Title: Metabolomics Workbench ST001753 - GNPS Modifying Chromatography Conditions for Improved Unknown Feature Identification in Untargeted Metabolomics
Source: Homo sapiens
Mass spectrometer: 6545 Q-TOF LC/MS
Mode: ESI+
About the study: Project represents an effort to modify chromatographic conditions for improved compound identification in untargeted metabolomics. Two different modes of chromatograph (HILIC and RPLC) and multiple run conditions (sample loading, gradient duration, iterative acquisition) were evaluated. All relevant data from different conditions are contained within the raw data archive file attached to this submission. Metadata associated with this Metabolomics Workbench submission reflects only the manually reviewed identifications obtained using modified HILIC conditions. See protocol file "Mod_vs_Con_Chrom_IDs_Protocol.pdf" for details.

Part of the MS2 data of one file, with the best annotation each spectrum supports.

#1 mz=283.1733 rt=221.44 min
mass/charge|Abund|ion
45.034|100|C2H5O+
83.086|8|C6H11+
89.060|48|C4H9O2+
133.086|11|C6H13O3+
140.146|5|
177.088|6|
238.217|8|
ID: Ion formula C12H27O7+; adduct and structure open. Likely class: Organooxygen compounds. May be an in-source fragment. (p = 0.99)

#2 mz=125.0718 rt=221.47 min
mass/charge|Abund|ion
42.034|51|C2H4N+ (C4H5NO lost)
56.049|15|C3H6N+ (C3H3NO lost)
57.071|7|C4H9+ (C2N2O lost)
66.036|4|
68.012|9|C3H2NO+ (C3H7N lost)
69.045|10|C3H5N2+ (C3H4O lost)
80.047|8|
83.059|10|C4H7N2+ (C2H2O lost)
84.044|100|C4H6NO+ (C2H3N lost)
84.063|25|
107.061|21|C6H7N2+ (H2O lost)
108.053|18|
110.082|11|
125.071|32|C6H9N2O+ precursor
ID: Ion formula C6H9N2O+; adduct and structure open. (p = 0.91)

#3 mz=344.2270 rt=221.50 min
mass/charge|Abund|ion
45.034|89|C2H5O+
45.045|55|
87.044|10|C4H7O2+
89.061|100|C4H9O2+ (*CCOCCO)
121.065|5|C8H9O+
133.085|58|C6H13O3+ (*CCOCCOCCO)
147.114|4|
177.164|11|C13H21+
206.079|5|
227.209|6|
255.211|4|
283.261|14|
287.904|6|
327.200|8|C14H31O8+ (NH3 lost)
ID: [M+NH4]+ of C14H30O8: heptaethylene glycol, OCCOCCOCCOCCOCCOCCOCCO. Likely class: Organooxygen compounds. (p = 0.95).
Structure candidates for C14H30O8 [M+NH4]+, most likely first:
heptaethylene glycol, OCCOCCOCCOCCOCCOCCOCCO (0.95)
something else (0.05)

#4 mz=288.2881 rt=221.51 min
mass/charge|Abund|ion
45.034|6|C2H5O+
45.045|2|
57.071|24|C4H9+
71.086|23|C5H11+
73.053|5|
88.075|8|
88.093|1|
95.085|12|C7H11+
95.125|1|
102.054|16|
106.085|23|
149.131|12|C11H17+
171.147|5|
197.122|2|
242.125|6|
270.277|13|C17H36NO+ (H2O lost)
288.290|100|C17H38NO2+ precursor
ID: Ion formula C17H38NO2+; adduct and structure open. (p = 0.93)

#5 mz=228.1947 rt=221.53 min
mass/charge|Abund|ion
55.055|58|C4H7+
59.052|41|
60.081|13|C3H10N+
67.054|8|C5H7+
81.069|43|C6H9+
83.083|21|
86.061|18|C4H8NO+
95.084|100|C7H11+
100.075|8|C5H10NO+
134.104|66|
147.118|26|C11H15+ (C2H11NO2 lost)
175.150|6|
193.152|27|
208.030|42|
ID: Ion formula C13H26NO2+; adduct and structure open. (p = 0.98)

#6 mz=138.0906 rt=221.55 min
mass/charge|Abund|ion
42.034|9|C2H4N+ (C6H8O lost)
43.053|2|C3H7+ (C5H5NO lost)
67.052|3|
79.054|10|C6H7+ (C2H5NO lost)
81.057|6|
81.068|3|
91.056|4|C7H7+ (CH5NO lost)
93.069|8|C7H9+ (CH3NO lost)
95.073|11|
96.082|5|C6H10N+ (C2H2O lost)
97.063|2|
97.100|7|
106.063|3|
110.095|7|C7H12N+ (CO lost)
120.081|6|C8H10N+ (H2O lost)
121.088|48|
138.091|100|C8H12NO+ precursor
ID: Ion formula C8H12NO+; adduct and structure open. Likely class: Pyridines and derivatives. (p = 1.00).
Structure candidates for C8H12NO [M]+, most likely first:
1-hydroxy-2,4,6-trimethylpyridin-1-ium, Cc1cc(C)[n+](O)c(C)c1 (0.15)
1-hydroxy-2,3,4-trimethylpyridin-1-ium, Cc1cc[n+](O)c(C)c1C (0.10)
1-hydroxy-2,4,5-trimethylpyridin-1-ium, Cc1cc(C)[n+](O)cc1C (0.10)
1-hydroxy-2,3,6-trimethylpyridin-1-ium, Cc1ccc(C)[n+](O)c1C (0.08)
something else (0.57)

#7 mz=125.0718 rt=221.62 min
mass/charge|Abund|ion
41.039|22|C3H5+ (C3H4N2O lost)
42.034|44|C2H4N+ (C4H5NO lost)
43.020|10|
44.014|21|CH2NO+ (C5H7N lost)
55.054|11|C4H7+ (C2H2N2O lost)
68.012|5|C3H2NO+ (C3H7N lost)
71.968|4|
84.045|100|C4H6NO+ (C2H3N lost)
110.085|7|
125.071|12|C6H9N2O+ precursor
ID: Ion formula C6H9N2O+; adduct and structure open. (p = 0.91)

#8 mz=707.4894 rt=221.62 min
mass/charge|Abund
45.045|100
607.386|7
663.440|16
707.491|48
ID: No annotation.

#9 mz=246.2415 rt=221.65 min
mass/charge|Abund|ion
41.040|17|C3H5+
43.020|6|
43.054|24|C3H7+
57.069|4|C4H9+
70.066|1|
71.086|17|C5H11+
85.100|25|C6H13+
88.076|23|
91.052|9|
102.090|2|
124.087|14|
144.043|2|
171.808|7|
187.096|4|
202.069|13|
228.234|31|C14H30NO+ (H2O lost)
246.240|100|C14H32NO2+ precursor
ID: Ion formula C14H32NO2+; adduct and structure open. (p = 1.00)

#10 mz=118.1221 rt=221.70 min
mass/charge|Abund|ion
44.050|90|C2H6N+ (C4H10O lost)
45.035|50|C2H5O+ (C4H11N lost)
58.066|100|C3H8N+ (C3H8O lost)
59.074|91|
72.081|57|C4H10N+ (C2H6O lost)
74.097|26|C4H12N+ (C2H4O lost)
100.112|40|C6H14N+ (H2O lost)
118.123|20|C6H16NO+ precursor
ID: Tentative: N,N-Diethylethanolamine (C6H15NO, [M+H]+), CCN(CC)CCO, or a close isomer. (Organonitrogen compounds)

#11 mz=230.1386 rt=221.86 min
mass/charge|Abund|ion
66.033|1|C4H4N+
82.065|21|C5H8N+
85.103|3|C6H13+
107.060|13|C6H7N2+
124.086|26|C6H10N3+
148.084|2|
149.082|7|C7H9N4+ (C5H7N lost)
169.093|2|
172.085|4|C10H10N3+ (C2H6N2 lost)
189.112|9|C10H13N4+ (C2H3N lost)
195.099|1|
213.067|3|
230.139|100|C12H16N5+ precursor
ID: Ion formula C12H16N5+; adduct and structure open. Likely class: Diazines. (p = 0.94)

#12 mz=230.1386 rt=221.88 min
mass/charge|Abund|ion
42.033|2|C2H4N+
82.065|3|C5H8N+
107.059|5|
124.087|58|C6H10N3+
148.085|16|
149.081|5|C7H9N4+ (C5H7N lost)
189.111|6|
230.140|100|C12H16N5+ precursor
ID: Ion formula C12H16N5+; adduct and structure open. Likely class: Diazines. (p = 0.94)

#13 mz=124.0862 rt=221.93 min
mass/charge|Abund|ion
42.034|62|C2H4N+ (C4H6N2 lost)
66.033|5|C4H4N+ (C2H6N2 lost)
68.050|3|C4H6N+ (C2H4N2 lost)
83.060|47|C4H7N2+ (C2H3N lost)
106.063|5|
107.061|11|C6H7N2+ (NH3 lost)
124.087|100|C6H10N3+ precursor
ID: Ion formula C6H10N3+; adduct and structure open. (p = 1.00)

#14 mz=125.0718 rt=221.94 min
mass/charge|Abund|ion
42.034|82|C2H4N+ (C4H5NO lost)
43.036|8|
83.058|13|
84.045|100|C4H6NO+ (C2H3N lost)
107.087|8|
108.065|13|
125.070|16|C6H9N2O+ precursor
ID: Ion formula C6H9N2O+; adduct and structure open. (p = 0.91)

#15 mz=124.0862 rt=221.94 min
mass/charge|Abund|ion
42.034|63|C2H4N+ (C4H6N2 lost)
56.050|4|C3H6N+ (C3H4N2 lost)
66.034|5|C4H4N+ (C2H6N2 lost)
67.056|5|C5H7+ (CH3N3 lost)
83.060|55|C4H7N2+ (C2H3N lost)
107.063|4|
124.087|100|C6H10N3+ precursor
ID: Ion formula C6H10N3+; adduct and structure open. (p = 1.00)

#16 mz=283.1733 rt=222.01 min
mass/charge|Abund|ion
45.034|100|C2H5O+
89.060|27|C4H9O2+ (*CCOCCO)
96.082|5|
177.087|17|
ID: [M+H]+ of C12H26O7: Hexaethylene glycol, OCCOCCOCCOCCOCCOCCO. Likely class: Organooxygen compounds. (p = 0.95).
Structure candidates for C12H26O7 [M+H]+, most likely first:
Hexaethylene glycol, OCCOCCOCCOCCOCCOCCO (0.95)
something else (0.05)

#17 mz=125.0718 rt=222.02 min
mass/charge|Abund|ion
41.039|21|C3H5+ (C3H4N2O lost)
42.034|89|C2H4N+ (C4H5NO lost)
43.018|23|C2H3O+ (C4H6N2 lost)
44.013|9|CH2NO+ (C5H7N lost)
55.018|28|C3H3O+ (C3H6N2 lost)
83.060|12|C4H7N2+ (C2H2O lost)
84.045|100|C4H6NO+ (C2H3N lost)
ID: Ion formula C6H9N2O+; adduct and structure open. (p = 0.91)

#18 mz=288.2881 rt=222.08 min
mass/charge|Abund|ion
43.019|7|C2H3O+
43.055|12|C3H7+
45.033|10|C2H5O+
45.044|5|
57.033|6|C3H5O+
57.070|14|C4H9+
71.083|7|
73.017|1|
73.029|7|C3H5O2+
106.085|12|
121.064|5|
226.217|8|C14H28NO+ (C3H10O lost)
270.275|2|
288.288|100|C17H38NO2+ precursor
ID: Ion formula C17H38NO2+; adduct and structure open. Likely class: Fatty Acyls. (p = 0.97)

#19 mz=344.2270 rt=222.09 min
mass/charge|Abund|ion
45.034|81|C2H5O+
45.045|48|
88.935|7|
89.059|100|C4H9O2+ (*CCOCCO)
125.095|5|C8H13O+
129.085|12|
133.085|41|C6H13O3+ (*CCOCCOCCO)
135.097|7|
159.081|9|C11H11O+
164.074|5|
177.113|14|C8H17O4+ (*CCOCCOCCOCCO)
221.139|13|
227.213|11|
238.168|6|
239.139|4|
287.892|5|
300.234|7|
327.201|6|C14H31O8+ (NH3 lost)
ID: [M+NH4]+ of C14H30O8: heptaethylene glycol, OCCOCCOCCOCCOCCOCCOCCO. Likely class: Organooxygen compounds. (p = 0.94).
Structure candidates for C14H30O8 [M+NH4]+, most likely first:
heptaethylene glycol, OCCOCCOCCOCCOCCOCCOCCO (0.94)
something else (0.06)

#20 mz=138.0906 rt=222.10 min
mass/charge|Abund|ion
43.019|11|C2H3O+ (C6H9N lost)
67.054|9|C5H7+ (C3H5NO lost)
69.069|2|C5H9+ (C3H3NO lost)
77.038|4|C6H5+ (C2H7NO lost)
83.061|4|
93.069|10|C7H9+ (CH3NO lost)
94.064|5|C6H8N+ (C2H4O lost)
95.073|16|
96.082|8|C6H10N+ (C2H2O lost)
103.053|2|C8H7+ (H2O + NH3 lost)
106.060|2|
108.076|5|
109.086|4|
110.097|5|C7H12N+ (CO lost)
120.042|3|
120.080|4|C8H10N+ (H2O lost)
121.087|32|
138.091|100|C8H12NO+ precursor
ID: Ion formula C8H12NO+; adduct and structure open. (p = 1.00).
Structure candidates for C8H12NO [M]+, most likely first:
1-hydroxy-2,4,6-trimethylpyridin-1-ium, Cc1cc(C)[n+](O)c(C)c1 (0.12)
1-hydroxy-2,3,6-trimethylpyridin-1-ium, Cc1ccc(C)[n+](O)c1C (0.08)
1-hydroxy-3,4,5-trimethylpyridin-1-ium, Cc1c[n+](O)cc(C)c1C (0.07)
1-hydroxy-2,4,5-trimethylpyridin-1-ium, Cc1cc(C)[n+](O)cc1C (0.03)
1-hydroxy-2,3,5-trimethylpyridin-1-ium, Cc1cc(C)c(C)[n+](O)c1 (0.03)
something else (0.67)

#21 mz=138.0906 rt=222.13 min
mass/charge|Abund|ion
41.039|2|C3H5+ (C5H7NO lost)
43.018|9|C2H3O+ (C6H9N lost)
67.055|2|C5H7+ (C3H5NO lost)
69.070|6|C5H9+ (C3H3NO lost)
77.041|3|
79.054|6|C6H7+ (C2H5NO lost)
93.070|5|C7H9+ (CH3NO lost)
94.066|8|C6H8N+ (C2H4O lost)
95.074|10|
110.096|7|C7H12N+ (CO lost)
121.088|48|
122.061|4|C7H8NO+ (CH4 lost)
138.091|100|C8H12NO+ precursor
ID: Ion C8H12NO+, likely [M+H]+ of C8H11NO; structure open. (p = 0.74).
Structure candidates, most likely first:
2,4,6-Trimethylpyridine 1-oxide, Cc1cc(C)[n+]([O-])c(C)c1 as [M+H]+ (0.25)
1-hydroxy-2,4,5-trimethylpyridin-1-ium, Cc1cc(C)[n+](O)cc1C as [M]+ (0.13)
1-hydroxy-2,3,6-trimethylpyridin-1-ium, Cc1ccc(C)[n+](O)c1C as [M]+ (0.09)
1-hydroxy-2,3,4-trimethylpyridin-1-ium, Cc1cc[n+](O)c(C)c1C as [M]+ (0.07)
2,3,5-trimethyl-1-oxidopyridin-1-ium, Cc1cc(C)c(C)[n+]([O-])c1 as [M+H]+ (0.04)
something else (0.42)

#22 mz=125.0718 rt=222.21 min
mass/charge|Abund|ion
42.034|100|C2H4N+ (C4H5NO lost)
43.018|18|C2H3O+ (C4H6N2 lost)
43.036|6|
53.039|16|C4H5+ (C2H4N2O lost)
59.061|19|C2H7N2+ (C4H2O lost)
81.067|5|
83.061|14|C4H7N2+ (C2H2O lost)
84.044|71|C4H6NO+ (C2H3N lost)
107.059|25|C6H7N2+ (H2O lost)
108.043|42|C6H6NO+ (NH3 lost)
110.083|6|
125.068|7|
ID: Ion formula C6H9N2O+; adduct and structure open. (p = 0.91)

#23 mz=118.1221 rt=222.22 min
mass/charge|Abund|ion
44.050|100|C2H6N+ (C4H10O lost)
45.035|34|C2H5O+ (C4H11N lost)
46.066|23|C2H8N+ (C4H8O lost)
58.066|73|C3H8N+ (C3H8O lost)
59.073|81|
72.081|63|C4H10N+ (C2H6O lost)
74.097|26|C4H12N+ (C2H4O lost)
91.054|5|
100.112|63|C6H14N+ (H2O lost)
118.122|26|C6H16NO+ precursor
ID: [M+H]+, C6H15NO, CCN(CC)CCO, N,N-Diethylethanolamine [level 2]

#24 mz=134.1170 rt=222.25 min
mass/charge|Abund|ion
45.032|5|C2H5O+ (C4H11NO lost)
64.927|19|
72.082|8|C4H10N+ (C2H6O2 lost)
74.059|12|C3H8NO+ (C3H8O lost)
86.096|100|C5H12N+ (CH4O2 lost)
90.091|8|C4H12NO+ (C2H4O lost)
116.106|5|C6H14NO+ (H2O lost)
ID: Ion C6H16NO2+, likely [M+H]+ of C6H15NO2; structure open. (p = 0.90)

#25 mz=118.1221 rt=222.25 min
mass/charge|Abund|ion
42.034|5|
44.050|100|C2H6N+ (C4H10O lost)
45.034|51|C2H5O+ (C4H11N lost)
46.065|10|C2H8N+ (C4H8O lost)
57.058|5|
58.066|71|C3H8N+ (C3H8O lost)
59.073|85|
72.081|66|C4H10N+ (C2H6O lost)
74.097|35|C4H12N+ (C2H4O lost)
90.091|6|
100.113|67|C6H14N+ (H2O lost)
118.122|23|C6H16NO+ precursor
ID: Level 2: N,N-Diethylethanolamine | C6H15NO | [M+H]+ | CCN(CC)CCO. Compound class: Organic nitrogen compounds > Organonitrogen compounds.

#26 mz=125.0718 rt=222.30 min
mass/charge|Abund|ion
41.039|11|C3H5+ (C3H4N2O lost)
42.034|100|C2H4N+ (C4H5NO lost)
44.049|18|C2H6N+ (C4H3NO lost)
58.067|16|C3H8N+ (C3HNO lost)
69.072|14|
83.060|6|C4H7N2+ (C2H2O lost)
84.044|90|C4H6NO+ (C2H3N lost)
84.063|29|
92.062|15|
95.048|12|
108.061|14|
110.086|7|
125.074|37|
ID: Ion formula C6H9N2O+; adduct and structure open. (p = 0.91)

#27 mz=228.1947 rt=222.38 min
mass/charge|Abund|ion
43.056|33|
57.070|64|C4H9+
67.054|30|C5H7+
70.074|54|
73.039|69|
83.085|100|C6H11+
85.066|26|C5H9O+
95.085|54|C7H11+
109.103|34|C8H13+
110.069|13|
111.080|32|C7H11O+
123.118|36|
144.954|11|
175.144|62|
187.068|5|
ID: Ion formula C13H26NO2+; adduct and structure open. (p = 0.94)

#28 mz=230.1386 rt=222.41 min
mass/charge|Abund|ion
42.034|11|C2H4N+
57.069|6|C4H9+
62.059|5|
69.070|7|C5H9+
71.084|2|C5H11+
81.067|5|
82.065|19|C5H8N+
83.077|9|
85.100|2|C6H13+
107.061|30|C6H7N2+
124.086|51|C6H10N3+
137.094|7|
148.086|26|C8H10N3+ (C4H6N2 lost)
149.083|3|C7H9N4+ (C5H7N lost)
170.148|3|
172.090|3|
189.109|10|
230.139|100|C12H16N5+ precursor
ID: Ion formula C12H16N5+; adduct and structure open. Likely class: Diazines. (p = 0.94)

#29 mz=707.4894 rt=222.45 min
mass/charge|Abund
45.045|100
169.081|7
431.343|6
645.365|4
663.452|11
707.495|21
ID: Not annotated.
